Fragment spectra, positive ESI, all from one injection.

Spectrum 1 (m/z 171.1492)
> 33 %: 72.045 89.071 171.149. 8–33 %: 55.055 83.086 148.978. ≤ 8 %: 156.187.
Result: C9H19N2O+; most likely C9H18N2O as [M+H]+. No structure assigned. Confidence 0.91. Observed at 70 s.
Chance of each structure for C9H18N2O [M+H]+: 0.24 3-Cyclohexyl-1,1-dimethylurea, CN(C)C(=O)NC1CCCCC1 | 0.76 not listed
Peak assignments: 55.055: C4H7+ (loss of C5H12N2O) | 72.045: C3H6NO+ (loss of C6H13N) | 83.086: C6H11+ (loss of C3H8N2O) | 89.071: C3H9N2O+ (loss of C6H10) | 171.149: precursor

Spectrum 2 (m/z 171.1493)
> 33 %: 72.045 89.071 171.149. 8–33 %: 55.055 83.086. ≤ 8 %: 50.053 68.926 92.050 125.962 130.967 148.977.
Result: C9H19N2O+; most likely C9H18N2O as [M+H]+. No structure assigned. Confidence 0.90. Observed at 75 s.
Chance of each structure for C9H18N2O [M+H]+: 0.24 3-Cyclohexyl-1,1-dimethylurea, CN(C)C(=O)NC1CCCCC1 | 0.76 not listed
Peak assignments: 55.055: C4H7+ (loss of C5H12N2O) | 72.045: C3H6NO+ (loss of C6H13N) | 83.086: C6H11+ (loss of C3H8N2O) | 89.071: C3H9N2O+ (loss of C6H10) | 171.149: precursor

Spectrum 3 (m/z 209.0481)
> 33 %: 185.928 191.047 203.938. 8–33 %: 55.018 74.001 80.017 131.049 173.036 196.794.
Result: Unknown. Observed at 76 s.

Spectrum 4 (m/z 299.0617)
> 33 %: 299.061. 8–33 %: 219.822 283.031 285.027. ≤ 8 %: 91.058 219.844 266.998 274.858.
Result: Unknown. Observed at 78 s.

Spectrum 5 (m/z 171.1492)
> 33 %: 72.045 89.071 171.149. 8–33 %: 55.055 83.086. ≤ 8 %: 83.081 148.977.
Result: C9H19N2O+; most likely C9H18N2O as [M+H]+. No structure assigned. Confidence 0.91. Observed at 80 s.
Chance of each structure for C9H18N2O [M+H]+: 0.24 3-Cyclohexyl-1,1-dimethylurea, CN(C)C(=O)NC1CCCCC1 | 0.76 not listed
Peak assignments: 55.055: C4H7+ (loss of C5H12N2O) | 72.045: C3H6NO+ (loss of C6H13N) | 83.086: C6H11+ (loss of C3H8N2O) | 89.071: C3H9N2O+ (loss of C6H10) | 171.149: precursor

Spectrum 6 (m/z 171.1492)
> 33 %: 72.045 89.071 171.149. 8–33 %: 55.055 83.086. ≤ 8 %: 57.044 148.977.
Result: C9H19N2O+; most likely C9H18N2O as [M+H]+. No structure assigned. Confidence 0.91. Observed at 86 s.
Chance of each structure for C9H18N2O [M+H]+: 0.24 3-Cyclohexyl-1,1-dimethylurea, CN(C)C(=O)NC1CCCCC1 | 0.76 not listed
Peak assignments: 55.055: C4H7+ (loss of C5H12N2O) | 72.045: C3H6NO+ (loss of C6H13N) | 83.086: C6H11+ (loss of C3H8N2O) | 89.071: C3H9N2O+ (loss of C6H10) | 171.149: precursor

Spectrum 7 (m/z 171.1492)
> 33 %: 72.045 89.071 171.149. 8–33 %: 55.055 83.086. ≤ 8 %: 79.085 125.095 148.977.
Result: C9H19N2O+; most likely C9H18N2O as [M+H]+. No structure assigned. Confidence 0.90. Observed at 91 s.
Chance of each structure for C9H18N2O [M+H]+: 0.24 3-Cyclohexyl-1,1-dimethylurea, CN(C)C(=O)NC1CCCCC1 | 0.76 not listed
Peak assignments: 55.055: C4H7+ (loss of C5H12N2O) | 72.045: C3H6NO+ (loss of C6H13N) | 83.086: C6H11+ (loss of C3H8N2O) | 89.071: C3H9N2O+ (loss of C6H10) | 125.095: C8H13O+ (loss of CH6N2) | 171.149: precursor

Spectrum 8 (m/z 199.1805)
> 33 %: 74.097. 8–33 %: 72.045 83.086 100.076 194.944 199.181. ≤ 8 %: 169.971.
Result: C11H23N2O+; most likely C11H22N2O as [M+H]+. No structure assigned. Confidence 0.96. Observed at 93 s.
Chance of each structure for C11H22N2O [M+H]+: 0.20 3-cyclohexyl-1,1-diethylurea, CCN(CC)C(=O)NC1CCCCC1 | 0.80 not listed
Peak assignments: 72.045: C3H6NO+ (loss of C8H17N) | 74.097: C4H12N+ (loss of C7H11NO) | 83.086: C6H11+ (loss of C5H12N2O) | 100.076: C5H10NO+ (loss of C6H13N) | 199.181: precursor

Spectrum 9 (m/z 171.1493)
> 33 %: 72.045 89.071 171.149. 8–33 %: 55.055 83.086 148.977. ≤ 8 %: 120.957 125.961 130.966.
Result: C9H19N2O+; most likely C9H18N2O as [M+H]+. No structure assigned. Confidence 0.90. Observed at 102 s.
Chance of each structure for C9H18N2O [M+H]+: 0.24 3-Cyclohexyl-1,1-dimethylurea, CN(C)C(=O)NC1CCCCC1 | 0.76 not listed
Peak assignments: 55.055: C4H7+ (loss of C5H12N2O) | 72.045: C3H6NO+ (loss of C6H13N) | 83.086: C6H11+ (loss of C3H8N2O) | 89.071: C3H9N2O+ (loss of C6H10) | 171.149: precursor

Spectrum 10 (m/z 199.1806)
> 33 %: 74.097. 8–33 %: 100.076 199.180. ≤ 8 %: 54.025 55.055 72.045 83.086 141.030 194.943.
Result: C11H23N2O+; most likely C11H22N2O as [M+H]+. No structure assigned. Confidence 0.96. Observed at 117 s.
Chance of each structure for C11H22N2O [M+H]+: 0.20 3-cyclohexyl-1,1-diethylurea, CCN(CC)C(=O)NC1CCCCC1 | 0.80 not listed
Peak assignments: 72.045: C3H6NO+ (loss of C8H17N) | 74.097: C4H12N+ (loss of C7H11NO) | 83.086: C6H11+ (loss of C5H12N2O) | 100.076: C5H10NO+ (loss of C6H13N) | 199.180: precursor

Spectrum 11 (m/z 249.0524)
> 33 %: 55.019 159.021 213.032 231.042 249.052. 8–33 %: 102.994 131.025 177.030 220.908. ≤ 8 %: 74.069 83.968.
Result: Best ion formula, uncertain: C9H14O6P+. Confidence 0.79. Observed at 122 s.
Chance of each structure for C9H15O7P [M+H-H2O]+: 0.30 3-[bis(2-carboxyethyl)phosphoryl]propanoic acid, O=C(O)CCP(=O)(CCC(=O)O)CCC(=O)O | 0.70 not listed
Peak assignments: 55.019: C3H3O+ (loss of C6H11O5P) | 159.021: C6H8O3P+ (loss of C3H6O3) | 177.030: C6H10O4P+ (loss of C3H4O2) | 213.032: C9H10O4P+ (loss of 2 H2O) | 231.042: C9H12O5P+ (loss of H2O) | 249.052: precursor

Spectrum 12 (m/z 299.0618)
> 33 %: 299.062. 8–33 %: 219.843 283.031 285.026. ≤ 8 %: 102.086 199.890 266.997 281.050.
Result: Unassigned. Observed at 125 s.

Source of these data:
MS platform: Q Exactive HF
Study design: Comparison of three solid phase extraction sorbents (C18, HLB, PPL) for extracting dissolved organic matter from river water for non-targeted LC-MS/MS. Two water types (RH2O and aH2O) were extracted with each sorbent, alongside blanks and a QC mix.
Run type: blank
Study: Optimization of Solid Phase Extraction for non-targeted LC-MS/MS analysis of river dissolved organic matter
